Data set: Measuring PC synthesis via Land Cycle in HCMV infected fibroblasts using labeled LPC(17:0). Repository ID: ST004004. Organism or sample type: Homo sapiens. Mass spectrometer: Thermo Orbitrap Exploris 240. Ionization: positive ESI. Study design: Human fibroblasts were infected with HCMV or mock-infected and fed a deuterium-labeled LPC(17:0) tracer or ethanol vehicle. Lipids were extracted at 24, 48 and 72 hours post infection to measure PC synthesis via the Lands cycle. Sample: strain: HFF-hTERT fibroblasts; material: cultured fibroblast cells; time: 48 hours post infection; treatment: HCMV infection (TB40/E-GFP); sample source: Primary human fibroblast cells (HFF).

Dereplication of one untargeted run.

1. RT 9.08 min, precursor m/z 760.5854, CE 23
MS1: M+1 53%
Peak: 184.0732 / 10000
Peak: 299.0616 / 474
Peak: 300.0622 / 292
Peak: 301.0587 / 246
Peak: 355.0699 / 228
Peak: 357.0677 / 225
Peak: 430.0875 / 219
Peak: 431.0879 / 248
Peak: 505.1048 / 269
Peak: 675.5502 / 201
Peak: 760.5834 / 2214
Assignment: PC 34:1, C42H82NO8P, [M+H]+; phosphatidylcholine by its class-specific fragments.
Peaks: 184.0732 C5H15NO4P+ | 760.5834 precursor

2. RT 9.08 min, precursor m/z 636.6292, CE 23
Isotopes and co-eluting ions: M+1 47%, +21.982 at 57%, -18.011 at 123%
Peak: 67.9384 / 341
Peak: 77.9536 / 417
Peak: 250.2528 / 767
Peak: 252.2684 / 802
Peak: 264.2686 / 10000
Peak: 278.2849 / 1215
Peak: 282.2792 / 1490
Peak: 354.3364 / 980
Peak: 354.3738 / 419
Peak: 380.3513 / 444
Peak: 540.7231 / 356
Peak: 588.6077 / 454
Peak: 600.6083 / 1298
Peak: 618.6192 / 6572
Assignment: ceramide; Cer 18:1;O2/23:0; C41H81NO3; [M+H]+.
Peaks: 250.2528 C17H32N+ | 252.2684 C17H34N+ | 264.2686 C18H34N+ | 278.2849 C19H36N+ | 282.2792 C18H36NO+ | 354.3364 C22H44NO2+ | 354.3738 C23H48NO+ | 380.3513 C24H46NO2+ | 588.6077 C40H78NO+ loss of CH4O2 | 600.6083 C41H78NO+ loss of 2 H2O | 618.6192 C41H80NO2+ loss of H2O

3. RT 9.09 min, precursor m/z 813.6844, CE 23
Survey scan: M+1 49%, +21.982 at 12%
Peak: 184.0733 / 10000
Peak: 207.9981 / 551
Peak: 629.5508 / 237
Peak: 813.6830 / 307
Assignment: Level 3: SM 42:2;O2 | C47H93N2O6P | [M+H]+. Sum composition; the individual chains are not resolved.
Peaks: 184.0733 C5H15NO4P+ | 813.6830 precursor

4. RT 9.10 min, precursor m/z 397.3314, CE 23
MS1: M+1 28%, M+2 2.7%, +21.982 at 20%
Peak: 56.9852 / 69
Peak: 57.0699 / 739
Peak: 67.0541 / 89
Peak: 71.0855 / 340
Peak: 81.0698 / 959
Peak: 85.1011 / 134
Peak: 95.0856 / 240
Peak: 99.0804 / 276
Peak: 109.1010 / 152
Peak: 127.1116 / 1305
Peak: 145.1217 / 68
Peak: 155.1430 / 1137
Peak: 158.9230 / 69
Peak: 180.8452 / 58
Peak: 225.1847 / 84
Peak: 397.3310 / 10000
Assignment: Ion formula C24H45O4+; adduct and structure open. Class: Fatty Acyls. Possibly formed in the source. (p = 0.99).
Peaks: 57.0699 C4H9+ | 67.0541 C5H7+ | 71.0855 C5H11+ | 81.0698 C6H9+ | 85.1011 C6H13+ | 95.0856 C7H11+ | 99.0804 C6H11O+ | 109.1010 C8H13+ | 127.1116 C8H15O+ | 145.1217 C8H17O2+ | 155.1430 C10H19O+ | 225.1847 C14H25O2+ | 397.3310 precursor

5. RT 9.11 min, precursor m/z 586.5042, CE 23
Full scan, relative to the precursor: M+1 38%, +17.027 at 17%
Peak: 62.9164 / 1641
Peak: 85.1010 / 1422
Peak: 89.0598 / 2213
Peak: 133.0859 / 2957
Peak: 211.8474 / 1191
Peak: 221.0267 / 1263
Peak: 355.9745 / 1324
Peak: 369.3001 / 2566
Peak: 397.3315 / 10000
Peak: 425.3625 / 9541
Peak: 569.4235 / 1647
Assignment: Ion formula probably C34H68NO6+.
Peaks: 85.1010 C6H13+ | 369.3001 C22H41O4+ | 397.3315 C24H45O4+ | 425.3625 C26H49O4+

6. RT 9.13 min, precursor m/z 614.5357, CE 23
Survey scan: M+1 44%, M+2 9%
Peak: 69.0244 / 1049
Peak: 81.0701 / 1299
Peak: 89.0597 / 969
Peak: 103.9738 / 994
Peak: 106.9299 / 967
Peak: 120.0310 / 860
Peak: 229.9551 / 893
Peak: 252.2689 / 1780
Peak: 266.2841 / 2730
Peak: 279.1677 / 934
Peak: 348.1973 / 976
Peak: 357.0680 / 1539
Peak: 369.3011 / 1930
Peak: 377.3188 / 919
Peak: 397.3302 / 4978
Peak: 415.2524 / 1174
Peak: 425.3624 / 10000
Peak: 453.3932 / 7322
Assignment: Ion formula C36H72NO6+; adduct and structure open. Class: Glycerolipids. (p = 1.00).
Peaks: 81.0701 C6H9+ | 252.2689 C17H34N+ | 266.2841 C18H36N+ | 397.3302 C24H45O4+ | 425.3624 C26H49O4+ | 453.3932 C28H53O4+

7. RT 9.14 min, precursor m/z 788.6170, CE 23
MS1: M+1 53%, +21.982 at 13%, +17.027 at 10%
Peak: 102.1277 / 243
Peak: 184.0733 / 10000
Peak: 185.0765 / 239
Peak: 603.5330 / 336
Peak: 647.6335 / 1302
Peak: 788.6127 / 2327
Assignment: Fragments are those of a phosphatidylcholine. Mass fits PC 36:1, C44H86NO8P, as [M+H]+. Only the total of carbons and double bonds is known.
Peaks: 184.0733 C5H15NO4P+ | 647.6335 C43H83O3+ | 788.6127 precursor

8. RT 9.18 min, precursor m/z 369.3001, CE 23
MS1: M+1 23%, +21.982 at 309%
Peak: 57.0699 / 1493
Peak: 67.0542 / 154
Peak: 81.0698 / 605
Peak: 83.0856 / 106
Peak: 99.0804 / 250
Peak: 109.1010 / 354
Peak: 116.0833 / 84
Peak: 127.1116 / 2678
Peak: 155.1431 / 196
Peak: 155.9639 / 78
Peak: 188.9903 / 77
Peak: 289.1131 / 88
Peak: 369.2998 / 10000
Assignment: Ion formula C22H41O4+; adduct and structure open. Class: Fatty Acyls. Possibly formed in the source. (p = 1.00).
Peaks: 57.0699 C4H9+ | 67.0542 C5H7+ | 81.0698 C6H9+ | 99.0804 C6H11O+ | 109.1010 C8H13+ | 127.1116 C8H15O+ | 155.1431 C10H19O+ | 369.2998 precursor

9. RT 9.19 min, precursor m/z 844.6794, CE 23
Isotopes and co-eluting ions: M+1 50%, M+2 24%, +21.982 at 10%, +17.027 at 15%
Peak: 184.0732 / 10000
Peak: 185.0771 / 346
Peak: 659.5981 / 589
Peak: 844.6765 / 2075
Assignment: Fragments are those of a phosphatidylcholine. Mass fits PC 40:1, C48H94NO8P, as [M+H]+. Sum composition; the individual chains are not resolved.
Peaks: 184.0732 C5H15NO4P+ | 659.5981 C43H79O4+ | 844.6765 precursor

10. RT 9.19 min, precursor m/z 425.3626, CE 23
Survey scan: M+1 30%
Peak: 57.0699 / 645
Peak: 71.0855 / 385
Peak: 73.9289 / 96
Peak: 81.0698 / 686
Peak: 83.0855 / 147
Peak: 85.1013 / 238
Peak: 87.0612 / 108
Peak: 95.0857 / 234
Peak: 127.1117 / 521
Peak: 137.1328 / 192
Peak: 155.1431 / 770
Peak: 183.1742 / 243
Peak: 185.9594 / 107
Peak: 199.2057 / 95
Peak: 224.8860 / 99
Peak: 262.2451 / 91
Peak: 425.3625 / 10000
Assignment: Ion formula C26H49O4+; adduct and structure open. (p = 1.00).
Peaks: 57.0699 C4H9+ | 71.0855 C5H11+ | 81.0698 C6H9+ | 83.0855 C6H11+ | 85.1013 C6H13+ | 95.0857 C7H11+ | 127.1117 C8H15O+ | 137.1328 C10H17+ | 155.1431 C10H19O+ | 183.1742 C12H23O+ | 199.2057 C13H27O+ | 425.3625 precursor

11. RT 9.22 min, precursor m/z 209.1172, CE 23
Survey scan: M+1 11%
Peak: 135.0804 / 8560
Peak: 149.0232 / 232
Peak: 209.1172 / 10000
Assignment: Ion formula C12H17O3+; adduct and structure open. (p = 0.95).
Peaks: 135.0804 C9H11O+ loss of C3H6O2 | 209.1172 precursor

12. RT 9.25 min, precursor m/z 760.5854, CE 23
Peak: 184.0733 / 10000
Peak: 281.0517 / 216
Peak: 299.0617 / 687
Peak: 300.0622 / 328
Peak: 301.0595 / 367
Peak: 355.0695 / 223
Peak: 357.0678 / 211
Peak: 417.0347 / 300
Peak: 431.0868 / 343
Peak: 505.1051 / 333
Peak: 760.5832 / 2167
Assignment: C42H83NO8P+; most likely C42H82NO8P as [M+H]+. No structure assigned. Class: Glycerophospholipids. (p = 0.97).
Peaks: 184.0733 C5H15NO4P+ | 760.5832 precursor

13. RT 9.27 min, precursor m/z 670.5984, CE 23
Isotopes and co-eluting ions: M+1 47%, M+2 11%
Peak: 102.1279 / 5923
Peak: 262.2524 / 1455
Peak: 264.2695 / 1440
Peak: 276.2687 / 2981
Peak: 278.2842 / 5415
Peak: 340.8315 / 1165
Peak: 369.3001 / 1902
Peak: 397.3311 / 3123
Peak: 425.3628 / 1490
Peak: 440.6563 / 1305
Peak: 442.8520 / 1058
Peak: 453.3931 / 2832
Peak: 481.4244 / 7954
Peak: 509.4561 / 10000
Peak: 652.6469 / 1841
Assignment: Ion formula C40H80NO6+; adduct and structure open. Class: Glycerolipids. (p = 0.99).
Peaks: 262.2524 C18H32N+ | 276.2687 C19H34N+ | 278.2842 C19H36N+ | 369.3001 C22H41O4+ | 397.3311 C24H45O4+ | 425.3628 C26H49O4+ | 453.3931 C28H53O4+ | 481.4244 C30H57O4+ | 509.4561 C32H61O4+

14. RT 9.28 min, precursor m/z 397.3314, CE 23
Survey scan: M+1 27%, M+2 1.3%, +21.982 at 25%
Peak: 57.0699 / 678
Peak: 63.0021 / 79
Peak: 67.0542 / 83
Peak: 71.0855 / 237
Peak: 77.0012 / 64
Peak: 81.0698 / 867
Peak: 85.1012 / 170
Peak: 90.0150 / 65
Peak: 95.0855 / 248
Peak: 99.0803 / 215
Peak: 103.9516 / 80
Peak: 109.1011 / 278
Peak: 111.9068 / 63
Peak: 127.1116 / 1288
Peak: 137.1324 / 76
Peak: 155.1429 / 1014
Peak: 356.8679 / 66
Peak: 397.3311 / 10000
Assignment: Ion formula C24H45O4+; adduct and structure open. Class: Fatty Acyls. (p = 0.99).
Peaks: 57.0699 C4H9+ | 67.0542 C5H7+ | 71.0855 C5H11+ | 81.0698 C6H9+ | 85.1012 C6H13+ | 95.0855 C7H11+ | 99.0803 C6H11O+ | 109.1011 C8H13+ | 127.1116 C8H15O+ | 137.1324 C10H17+ | 155.1429 C10H19O+ | 397.3311 precursor

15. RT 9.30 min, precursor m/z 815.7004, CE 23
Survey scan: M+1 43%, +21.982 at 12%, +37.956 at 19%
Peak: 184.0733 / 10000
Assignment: Level 3: SM 42:1;O2 | C47H95N2O6P | [M+H]+.
Peaks: 184.0733 C5H15NO4P+

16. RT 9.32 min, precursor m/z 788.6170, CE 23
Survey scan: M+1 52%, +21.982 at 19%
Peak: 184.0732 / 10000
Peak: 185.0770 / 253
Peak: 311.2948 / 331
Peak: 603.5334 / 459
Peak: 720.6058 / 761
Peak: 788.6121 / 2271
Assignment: Fragments are those of a phosphatidylcholine. Mass fits PC 36:1, C44H86NO8P, as [M+H]+. Only the total of carbons and double bonds is known.
Peaks: 184.0732 C5H15NO4P+ | 603.5334 C39H71O4+ | 788.6121 precursor

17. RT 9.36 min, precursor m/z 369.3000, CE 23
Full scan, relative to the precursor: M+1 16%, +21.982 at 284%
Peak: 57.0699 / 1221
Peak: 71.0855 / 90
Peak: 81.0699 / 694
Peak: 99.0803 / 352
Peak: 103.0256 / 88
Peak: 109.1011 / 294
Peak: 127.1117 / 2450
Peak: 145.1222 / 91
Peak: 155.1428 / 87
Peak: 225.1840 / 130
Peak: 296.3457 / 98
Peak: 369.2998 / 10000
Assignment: Ion formula C22H41O4+; adduct and structure open. Class: Fatty Acyls. Possibly formed in the source. (p = 1.00).
Peaks: 57.0699 C4H9+ | 81.0699 C6H9+ | 99.0803 C6H11O+ | 109.1011 C8H13+ | 127.1117 C8H15O+ | 225.1840 C14H25O2+ | 369.2998 precursor

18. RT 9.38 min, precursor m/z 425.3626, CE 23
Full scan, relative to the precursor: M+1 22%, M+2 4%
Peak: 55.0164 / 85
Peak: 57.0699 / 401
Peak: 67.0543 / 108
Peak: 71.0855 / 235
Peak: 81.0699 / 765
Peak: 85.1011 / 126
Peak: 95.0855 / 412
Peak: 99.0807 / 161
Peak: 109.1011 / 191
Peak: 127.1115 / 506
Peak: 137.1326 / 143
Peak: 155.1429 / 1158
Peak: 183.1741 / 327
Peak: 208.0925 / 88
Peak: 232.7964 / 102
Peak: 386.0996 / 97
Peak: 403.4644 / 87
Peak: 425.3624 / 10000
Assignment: Ion formula C26H49O4+; adduct and structure open. Possibly formed in the source. (p = 1.00).
Peaks: 57.0699 C4H9+ | 67.0543 C5H7+ | 71.0855 C5H11+ | 81.0699 C6H9+ | 85.1011 C6H13+ | 95.0855 C7H11+ | 99.0807 C6H11O+ | 109.1011 C8H13+ | 127.1115 C8H15O+ | 137.1326 C10H17+ | 155.1429 C10H19O+ | 183.1741 C12H23O+ | 425.3624 precursor

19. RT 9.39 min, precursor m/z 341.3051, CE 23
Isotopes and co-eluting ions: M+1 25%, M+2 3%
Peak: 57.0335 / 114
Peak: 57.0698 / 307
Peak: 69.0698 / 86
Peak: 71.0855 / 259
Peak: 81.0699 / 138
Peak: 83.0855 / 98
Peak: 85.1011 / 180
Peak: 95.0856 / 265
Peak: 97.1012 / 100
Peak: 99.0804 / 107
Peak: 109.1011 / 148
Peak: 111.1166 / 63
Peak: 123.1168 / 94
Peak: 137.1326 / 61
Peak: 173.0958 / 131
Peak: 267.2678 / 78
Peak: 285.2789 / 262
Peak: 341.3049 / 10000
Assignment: Ion formula C21H41O3+; adduct and structure open. Class: Glycerolipids. (p = 1.00).
Peaks: 57.0335 C3H5O+ | 57.0698 C4H9+ | 69.0698 C5H9+ | 71.0855 C5H11+ | 81.0699 C6H9+ | 83.0855 C6H11+ | 85.1011 C6H13+ | 95.0856 C7H11+ | 97.1012 C7H13+ | 99.0804 C6H11O+ | 109.1011 C8H13+ | 111.1166 C8H15+ | 123.1168 C9H15+ | 137.1326 C10H17+ | 267.2678 C18H35O+ loss of C3H6O2 | 285.2789 C18H37O2+ loss of C3H4O | 341.3049 precursor

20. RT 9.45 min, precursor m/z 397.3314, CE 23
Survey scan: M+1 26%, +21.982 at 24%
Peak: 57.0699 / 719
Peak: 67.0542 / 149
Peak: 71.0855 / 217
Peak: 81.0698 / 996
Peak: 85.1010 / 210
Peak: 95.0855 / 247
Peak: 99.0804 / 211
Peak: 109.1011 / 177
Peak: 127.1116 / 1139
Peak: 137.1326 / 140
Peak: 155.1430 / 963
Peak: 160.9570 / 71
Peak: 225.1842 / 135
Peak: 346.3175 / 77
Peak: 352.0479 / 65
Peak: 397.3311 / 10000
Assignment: Ion formula C24H45O4+; adduct and structure open. Class: Fatty Acyls. Possibly formed in the source. (p = 0.99).
Peaks: 57.0699 C4H9+ | 67.0542 C5H7+ | 71.0855 C5H11+ | 81.0698 C6H9+ | 85.1010 C6H13+ | 95.0855 C7H11+ | 99.0804 C6H11O+ | 109.1011 C8H13+ | 127.1116 C8H15O+ | 137.1326 C10H17+ | 155.1430 C10H19O+ | 225.1842 C14H25O2+ | 397.3311 precursor

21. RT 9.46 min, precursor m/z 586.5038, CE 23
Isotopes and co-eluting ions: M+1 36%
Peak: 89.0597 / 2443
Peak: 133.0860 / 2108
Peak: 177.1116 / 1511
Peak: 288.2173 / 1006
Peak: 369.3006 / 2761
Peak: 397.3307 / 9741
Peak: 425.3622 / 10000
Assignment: Ion formula probably C34H68NO6+.
Peaks: 288.2173 C15H30NO4+ | 369.3006 C22H41O4+ | 397.3307 C24H45O4+ | 425.3622 C26H49O4+

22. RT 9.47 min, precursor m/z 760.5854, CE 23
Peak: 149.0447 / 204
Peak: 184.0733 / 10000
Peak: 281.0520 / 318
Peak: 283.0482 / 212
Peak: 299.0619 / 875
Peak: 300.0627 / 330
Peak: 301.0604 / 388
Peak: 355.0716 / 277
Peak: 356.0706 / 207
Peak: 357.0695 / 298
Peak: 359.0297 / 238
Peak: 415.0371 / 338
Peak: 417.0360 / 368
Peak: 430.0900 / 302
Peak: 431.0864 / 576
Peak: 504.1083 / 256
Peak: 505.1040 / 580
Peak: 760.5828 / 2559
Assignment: C42H83NO8P+; most likely C42H82NO8P as [M+H]+. No structure assigned. Class: Glycerophospholipids. (p = 0.95).
Peaks: 184.0733 C5H15NO4P+ | 760.5828 precursor

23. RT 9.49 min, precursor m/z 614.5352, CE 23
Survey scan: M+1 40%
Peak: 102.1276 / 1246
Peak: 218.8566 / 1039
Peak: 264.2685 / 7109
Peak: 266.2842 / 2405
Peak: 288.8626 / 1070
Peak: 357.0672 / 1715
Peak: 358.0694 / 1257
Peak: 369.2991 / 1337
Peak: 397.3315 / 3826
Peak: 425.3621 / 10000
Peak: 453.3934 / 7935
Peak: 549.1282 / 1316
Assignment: Ion formula C36H72NO6+; adduct and structure open. Class: Glycerolipids. (p = 1.00).
Peaks: 264.2685 C18H34N+ | 266.2842 C18H36N+ | 369.2991 C22H41O4+ | 397.3315 C24H45O4+ | 425.3621 C26H49O4+ | 453.3934 C28H53O4+

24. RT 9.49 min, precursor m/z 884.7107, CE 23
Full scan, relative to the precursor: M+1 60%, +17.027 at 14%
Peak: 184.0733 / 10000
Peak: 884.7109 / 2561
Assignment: Ion formula probably C51H99NO8P+. Class: Glycerophospholipids. (p = 0.74).
Peaks: 184.0733 C5H15NO4P+ | 884.7109 precursor

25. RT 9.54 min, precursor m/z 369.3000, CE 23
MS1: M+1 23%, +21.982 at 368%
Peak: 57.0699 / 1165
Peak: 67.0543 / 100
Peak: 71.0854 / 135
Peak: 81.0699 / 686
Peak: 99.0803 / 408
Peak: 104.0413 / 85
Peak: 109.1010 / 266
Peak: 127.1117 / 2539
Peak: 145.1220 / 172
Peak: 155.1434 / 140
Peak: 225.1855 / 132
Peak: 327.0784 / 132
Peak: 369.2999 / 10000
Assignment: Ion formula C22H41O4+; adduct and structure open. Class: Fatty Acyls. Possibly formed in the source. (p = 1.00).
Peaks: 57.0699 C4H9+ | 71.0854 C5H11+ | 81.0699 C6H9+ | 99.0803 C6H11O+ | 109.1010 C8H13+ | 127.1117 C8H15O+ | 145.1220 C8H17O2+ | 155.1434 C10H19O+ | 225.1855 C14H25O2+ | 369.2999 precursor

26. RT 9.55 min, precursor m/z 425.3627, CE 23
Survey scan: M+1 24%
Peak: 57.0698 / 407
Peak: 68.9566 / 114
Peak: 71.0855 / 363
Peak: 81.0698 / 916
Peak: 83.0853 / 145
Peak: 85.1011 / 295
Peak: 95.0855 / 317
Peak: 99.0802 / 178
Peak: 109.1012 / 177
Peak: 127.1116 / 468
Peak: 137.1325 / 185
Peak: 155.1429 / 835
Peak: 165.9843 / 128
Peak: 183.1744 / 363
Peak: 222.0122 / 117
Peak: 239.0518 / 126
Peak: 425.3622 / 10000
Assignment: Ion formula C26H49O4+; adduct and structure open. Possibly formed in the source. (p = 1.00).
Peaks: 57.0698 C4H9+ | 71.0855 C5H11+ | 81.0698 C6H9+ | 83.0853 C6H11+ | 85.1011 C6H13+ | 95.0855 C7H11+ | 99.0802 C6H11O+ | 109.1012 C8H13+ | 127.1116 C8H15O+ | 137.1325 C10H17+ | 155.1429 C10H19O+ | 183.1744 C12H23O+ | 425.3622 precursor

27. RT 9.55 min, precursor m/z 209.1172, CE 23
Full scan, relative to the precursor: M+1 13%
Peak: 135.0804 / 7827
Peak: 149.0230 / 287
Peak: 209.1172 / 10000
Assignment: Ion formula C12H17O3+; adduct and structure open. (p = 0.96).
Peaks: 135.0804 C9H11O+ loss of C3H6O2 | 209.1172 precursor

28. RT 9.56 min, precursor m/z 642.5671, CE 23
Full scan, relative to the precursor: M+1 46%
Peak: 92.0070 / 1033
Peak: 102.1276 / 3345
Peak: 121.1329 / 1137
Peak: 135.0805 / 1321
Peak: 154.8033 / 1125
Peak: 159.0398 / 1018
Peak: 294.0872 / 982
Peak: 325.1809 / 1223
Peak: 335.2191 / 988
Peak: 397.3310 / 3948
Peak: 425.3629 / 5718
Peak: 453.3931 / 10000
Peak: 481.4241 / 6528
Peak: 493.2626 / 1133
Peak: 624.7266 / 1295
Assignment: Ion formula C38H76NO6+; adduct and structure open. Class: Glycerolipids. (p = 1.00).
Peaks: 135.0805 C9H11O+ | 397.3310 C24H45O4+ | 425.3629 C26H49O4+ | 453.3931 C28H53O4+ | 481.4241 C30H57O4+

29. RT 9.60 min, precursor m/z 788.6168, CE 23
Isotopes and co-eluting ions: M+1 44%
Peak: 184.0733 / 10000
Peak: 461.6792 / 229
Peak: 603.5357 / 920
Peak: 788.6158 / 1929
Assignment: Lipid: PC 36:1 (C44H86NO8P, [M+H]+).
Peaks: 184.0733 C5H15NO4P+ | 603.5357 C39H71O4+ | 788.6158 precursor
